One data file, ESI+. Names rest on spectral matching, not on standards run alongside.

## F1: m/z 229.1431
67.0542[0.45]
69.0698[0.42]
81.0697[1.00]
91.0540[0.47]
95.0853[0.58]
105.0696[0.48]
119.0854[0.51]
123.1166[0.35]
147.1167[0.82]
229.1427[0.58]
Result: Lipid FA 12:2;O2 (C12H20O4, [M+H]+), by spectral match. Energy setting: 27.5.
Peak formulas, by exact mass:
67.0542: C5H7+
69.0698: C5H9+
81.0697: C6H9+
91.0540: C7H7+
95.0853: C7H11+
105.0696: C8H9+
119.0854: C9H11+
123.1166: C9H15+
147.1167: C11H15+
229.1427: C12H21O4+ precursor

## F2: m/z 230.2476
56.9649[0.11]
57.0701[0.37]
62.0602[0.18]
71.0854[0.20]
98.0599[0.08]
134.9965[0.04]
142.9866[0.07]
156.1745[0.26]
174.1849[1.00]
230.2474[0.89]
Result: C14H32NO+; most likely C14H31NO as [M+H]+. No structure assigned. Estimated probability 0.97. Energy setting: 27.5.
Peak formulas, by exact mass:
57.0701: C4H9+
62.0602: C2H8NO+
71.0854: C5H11+
156.1745: C10H22N+
174.1849: C10H24NO+
230.2474: C14H32NO+ precursor

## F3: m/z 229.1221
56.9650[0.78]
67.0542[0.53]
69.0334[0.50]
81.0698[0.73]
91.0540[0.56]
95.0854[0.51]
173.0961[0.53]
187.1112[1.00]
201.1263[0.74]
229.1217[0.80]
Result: Composition C15H17O2+; not identified further. Estimated probability 1.00. Energy setting: 27.5.
Chance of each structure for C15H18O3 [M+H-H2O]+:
Leucodin, CC1=CC(=O)C2=C(C)CCC3C(C)C(=O)OC3C12 0.17
something else 0.83
Peak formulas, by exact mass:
67.0542: C5H7+
69.0334: C4H5O+
81.0698: C6H9+
91.0540: C7H7+
95.0854: C7H11+
173.0961: C12H13O+
187.1112: C13H15O+
201.1263: C14H17O+
229.1217: C15H17O2+ precursor

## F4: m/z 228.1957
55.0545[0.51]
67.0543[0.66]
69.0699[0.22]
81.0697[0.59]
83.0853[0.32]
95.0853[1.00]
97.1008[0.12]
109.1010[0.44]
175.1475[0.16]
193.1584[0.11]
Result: Composition C13H26NO2+; not identified further. Estimated probability 1.00. Energy setting: 27.5.
Peak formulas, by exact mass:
55.0545: C4H7+
67.0543: C5H7+
69.0699: C5H9+
81.0697: C6H9+
83.0853: C6H11+
95.0853: C7H11+
97.1008: C7H13+
109.1010: C8H13+
175.1475: C13H19+
193.1584: C13H21O+

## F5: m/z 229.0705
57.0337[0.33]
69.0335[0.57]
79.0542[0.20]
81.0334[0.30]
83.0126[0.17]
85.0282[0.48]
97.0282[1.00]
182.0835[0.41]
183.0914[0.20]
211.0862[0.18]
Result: Composition C10H13O6+; not identified further. Estimated probability 0.99. Energy setting: 27.5.
Peak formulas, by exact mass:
57.0337: C3H5O+
69.0335: C4H5O+
79.0542: C6H7+
81.0334: C5H5O+
83.0126: C4H3O2+
85.0282: C4H5O2+
97.0282: C5H5O2+

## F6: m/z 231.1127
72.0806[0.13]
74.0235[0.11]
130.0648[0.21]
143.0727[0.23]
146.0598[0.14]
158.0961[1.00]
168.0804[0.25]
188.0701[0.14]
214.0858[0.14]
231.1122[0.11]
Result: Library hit: Tetrahydroharman-3-carboxylic acid; C13H14N2O2; [M+H]+; CC1NC(C(=O)O)Cc2c1[nH]c1ccccc21. Compound class: Alkaloids and derivatives > Harmala alkaloids. Energy setting: 27.5.
Peak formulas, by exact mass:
74.0235: C2H4NO2+
130.0648: C9H8N+ indolylmethyl (quinolinium)
143.0727: C10H9N+•
146.0598: C9H8NO+
158.0961: C11H12N+
168.0804: C12H10N+
188.0701: C11H10NO2+
214.0858: C13H12NO2+
231.1122: C13H15N2O2+ precursor

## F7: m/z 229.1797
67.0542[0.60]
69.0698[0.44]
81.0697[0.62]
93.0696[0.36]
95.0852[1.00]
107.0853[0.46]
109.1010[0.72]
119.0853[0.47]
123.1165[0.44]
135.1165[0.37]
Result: C13H25O3+; most likely C13H24O3 as [M+H]+. No structure assigned. Estimated probability 0.81. Energy setting: 27.5.
Peak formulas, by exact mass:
67.0542: C5H7+
69.0698: C5H9+
81.0697: C6H9+
93.0696: C7H9+
95.0852: C7H11+
107.0853: C8H11+
109.1010: C8H13+
119.0853: C9H11+
123.1165: C9H15+
135.1165: C10H15+

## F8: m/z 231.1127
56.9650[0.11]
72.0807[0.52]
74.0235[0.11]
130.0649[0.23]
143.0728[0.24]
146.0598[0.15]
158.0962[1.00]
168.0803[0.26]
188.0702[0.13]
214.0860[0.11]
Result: C13H14N2O2, [M+H]+: Tetrahydroharman-3-carboxylic acid or an isomer (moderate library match). CC1NC(C(=O)O)Cc2c1[nH]c1ccccc21. Class: Alkaloids and derivatives / Harmala alkaloids. Energy setting: 27.5.
Peak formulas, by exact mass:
74.0235: C2H4NO2+
130.0649: C9H8N+
143.0728: C10H9N+•
146.0598: C9H8NO+
158.0962: C11H12N+
168.0803: C12H10N+
188.0702: C11H10NO2+
214.0860: C13H12NO2+

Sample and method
Source given for the study: Manihot esculenta
Instrument: Q Exactive
Project: Reference metabolome of Manihot esculenta, several tissues, redundant spectra removed
